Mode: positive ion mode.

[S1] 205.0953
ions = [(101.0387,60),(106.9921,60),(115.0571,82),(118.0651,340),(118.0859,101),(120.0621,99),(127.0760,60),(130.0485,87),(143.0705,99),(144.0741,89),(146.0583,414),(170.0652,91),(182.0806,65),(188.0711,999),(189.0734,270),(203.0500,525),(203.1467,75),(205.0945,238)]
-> Composition C11H13N2O2+; not identified further. (p = 0.97). Retention time: 21 s.
Annotated peaks: 205.0945 = C11H13N2O2+ (precursor); 188.0711 = C11H10NO2+; 146.0583 = C9H8NO+; 127.0760 = C7H11O2+; 118.0651 = C8H8N+; 101.0387 = C8H5+
Candidates for C11H12N2O2 [M+H]+, with the chance of each: Tryptophan, NC(Cc1c[nH]c2ccccc12)C(=O)O, p=0.13; something else, p=0.87

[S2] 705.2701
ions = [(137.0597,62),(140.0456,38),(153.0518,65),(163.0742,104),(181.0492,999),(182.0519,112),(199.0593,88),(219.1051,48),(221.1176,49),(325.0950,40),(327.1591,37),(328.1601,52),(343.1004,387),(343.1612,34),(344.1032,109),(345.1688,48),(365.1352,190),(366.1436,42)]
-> Ion C35H45O15+, likely [M+H]+ of C35H44O15; structure open. Likely class: Lignan glycosides. (p = 0.94). Retention time: 205 s.
Annotated peaks: 365.1352 = C22H21O5+; 345.1688 = C20H25O5+; 343.1004 = C15H19O9+; 221.1176 = C13H17O3+; 199.0593 = C9H11O5+; 181.0492 = C9H9O4+; 163.0742 = C10H11O2+; 137.0597 = C8H9O2+
Candidates for C35H44O15 [M+H]+, with the chance of each: COc1cc(CC(CO)C(CO)Cc2ccc(OC3OC(COC(=O)c4cc(OC)c(O)c(OC)c4)C(O)C(O)C3O)c(OC)c2)ccc1O (in silico), p=0.16; something else, p=0.84

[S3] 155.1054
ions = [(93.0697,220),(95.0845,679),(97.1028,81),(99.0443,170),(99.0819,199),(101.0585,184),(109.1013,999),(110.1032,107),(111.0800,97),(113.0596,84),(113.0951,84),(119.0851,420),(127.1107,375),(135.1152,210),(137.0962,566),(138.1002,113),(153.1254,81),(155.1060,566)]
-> Ion C9H15O2+, likely [M+H]+ of C9H14O2; structure open. Likely class: Lactones. (p = 0.95). Retention time: 211 s.
Annotated peaks: 155.1060 = C9H15O2+ (precursor); 137.0962 = C9H13O+; 127.1107 = C8H15O+; 119.0851 = C9H11+; 113.0951 = C7H13O+; 113.0596 = C6H9O2+; 111.0800 = C7H11O+; 109.1013 = C8H13+; 101.0585 = C5H9O2+; 99.0443 = C5H7O2+; 95.0845 = C7H11+; 93.0697 = C7H9+
Candidates for C9H14O2 [M+H]+, with the chance of each: Octahydrocoumarin, trans-(-)-, O=C1CCC2CCCCC2O1, p=0.33; 5-pent-1-enyloxolan-2-one, CCCC=CC1CCC(=O)O1, p=0.18; 5-(3-methylbut-1-enyl)oxolan-2-one, CC(C)C=CC1CCC(=O)O1, p=0.05; 5-(2,2-dimethylcyclopropyl)oxolan-2-one, CC1(C)CC1C1CCC(=O)O1, p=0.03; something else, p=0.41

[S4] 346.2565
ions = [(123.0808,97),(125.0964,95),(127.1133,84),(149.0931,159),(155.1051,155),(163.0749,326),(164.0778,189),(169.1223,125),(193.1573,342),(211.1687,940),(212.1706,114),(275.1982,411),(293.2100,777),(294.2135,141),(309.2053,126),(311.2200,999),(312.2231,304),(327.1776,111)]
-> Ion C18H36NO5+, likely [M+NH4]+ of C18H32O5; structure open. (p = 0.95). Retention time: 227 s.
Annotated peaks: 311.2200 = C18H31O4+; 293.2100 = C18H29O3+; 275.1982 = C18H27O2+; 211.1687 = C13H23O2+; 169.1223 = C10H17O2+; 163.0749 = C10H11O2+; 155.1051 = C9H15O2+; 125.0964 = C8H13O+; 123.0808 = C8H11O+

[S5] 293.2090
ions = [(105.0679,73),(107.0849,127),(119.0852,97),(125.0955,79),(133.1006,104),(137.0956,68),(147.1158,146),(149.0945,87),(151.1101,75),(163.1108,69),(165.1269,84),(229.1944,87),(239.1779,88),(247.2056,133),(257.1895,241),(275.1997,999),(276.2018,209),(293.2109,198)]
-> Composition C18H29O3+; not identified further. (p = 0.97). Retention time: 236 s.
Annotated peaks: 293.2109 = C18H29O3+ (precursor); 275.1997 = C18H27O2+; 257.1895 = C18H25O+; 247.2056 = C17H27O+; 239.1779 = C18H23+; 229.1944 = C17H25+; 165.1269 = C11H17O+; 163.1108 = C11H15O+; 151.1101 = C10H15O+; 149.0945 = C10H13O+; 147.1158 = C11H15+; 137.0956 = C9H13O+; 133.1006 = C10H13+; 125.0955 = C8H13O+; 119.0852 = C9H11+; 107.0849 = C8H11+; 105.0679 = C8H9+
Candidates for C18H28O3 [M+H]+, with the chance of each: FA 18:4+1O, CCC=CCC1C(=O)C=CC1CCCCCCCC(=O)O, p=0.22; 10-OPDA, CCC=CCC1C=CC(=O)C1CCCCCCCC(=O)O, p=0.05; 12,13(S)-EOTrE, CCC=CCC1OC1=CC=CCCCCCCCC(=O)O, p=0.04; something else, p=0.69

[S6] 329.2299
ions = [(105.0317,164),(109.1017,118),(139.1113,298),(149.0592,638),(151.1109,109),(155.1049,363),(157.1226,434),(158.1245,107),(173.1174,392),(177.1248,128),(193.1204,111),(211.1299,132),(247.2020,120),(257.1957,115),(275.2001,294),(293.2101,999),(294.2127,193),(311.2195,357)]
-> Composition C18H33O5+; not identified further. (p = 0.98). Retention time: 266 s.
Annotated peaks: 311.2195 = C18H31O4+; 293.2101 = C18H29O3+; 275.2001 = C18H27O2+; 247.2020 = C17H27O+; 211.1299 = C12H19O3+; 177.1248 = C12H17O+; 173.1174 = C9H17O3+; 157.1226 = C9H17O2+; 155.1049 = C9H15O2+; 151.1109 = C10H15O+; 149.0592 = C9H9O2+; 139.1113 = C9H15O+; 109.1017 = C8H13+; 105.0317 = C7H5O+

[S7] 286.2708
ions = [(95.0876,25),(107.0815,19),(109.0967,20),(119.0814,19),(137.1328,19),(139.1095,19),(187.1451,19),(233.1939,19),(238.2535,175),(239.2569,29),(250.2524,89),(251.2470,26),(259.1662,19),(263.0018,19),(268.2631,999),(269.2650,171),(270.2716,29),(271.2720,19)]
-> Ion C17H36NO2+, likely [M+H]+ of C17H35NO2; structure open. (p = 0.96). Retention time: 303 s.
Annotated peaks: 268.2631 = C17H34NO+; 250.2524 = C17H32N+; 238.2535 = C16H32N+

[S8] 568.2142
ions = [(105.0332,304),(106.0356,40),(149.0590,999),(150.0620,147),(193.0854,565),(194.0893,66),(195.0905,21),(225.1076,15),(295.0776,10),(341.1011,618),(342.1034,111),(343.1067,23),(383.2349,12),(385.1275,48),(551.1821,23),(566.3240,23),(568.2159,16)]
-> Ion C30H34NO10+, likely [M+NH4]+ of C30H30O10; structure open. Likely class: Benzene and substituted derivatives. (p = 0.98). Retention time: 361 s.
Annotated peaks: 568.2159 = C30H34NO10+ (precursor); 385.1275 = C21H21O7+; 341.1011 = C19H17O6+; 193.0854 = C11H13O3+; 149.0590 = C9H9O2+; 105.0332 = C7H5O+
Candidates for C30H30O10 [M+NH4]+, with the chance of each: O=C(OCCOCCOC(=O)c1ccccc1C(=O)OCCOCCOC(=O)c1ccccc1)c1ccccc1 (in silico), p=0.15; O=C(OCCOCCOC(=O)c1ccc(C(=O)OCCOCCOC(=O)c2ccccc2)cc1)c1ccccc1 (in silico), p=0.06; something else, p=0.79

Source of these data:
Species: Homo sapiens
Mass spectrometer: maXis
Study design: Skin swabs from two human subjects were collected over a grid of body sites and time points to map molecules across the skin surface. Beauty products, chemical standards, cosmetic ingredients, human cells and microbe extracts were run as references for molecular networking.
This injection: material: skin swab
Data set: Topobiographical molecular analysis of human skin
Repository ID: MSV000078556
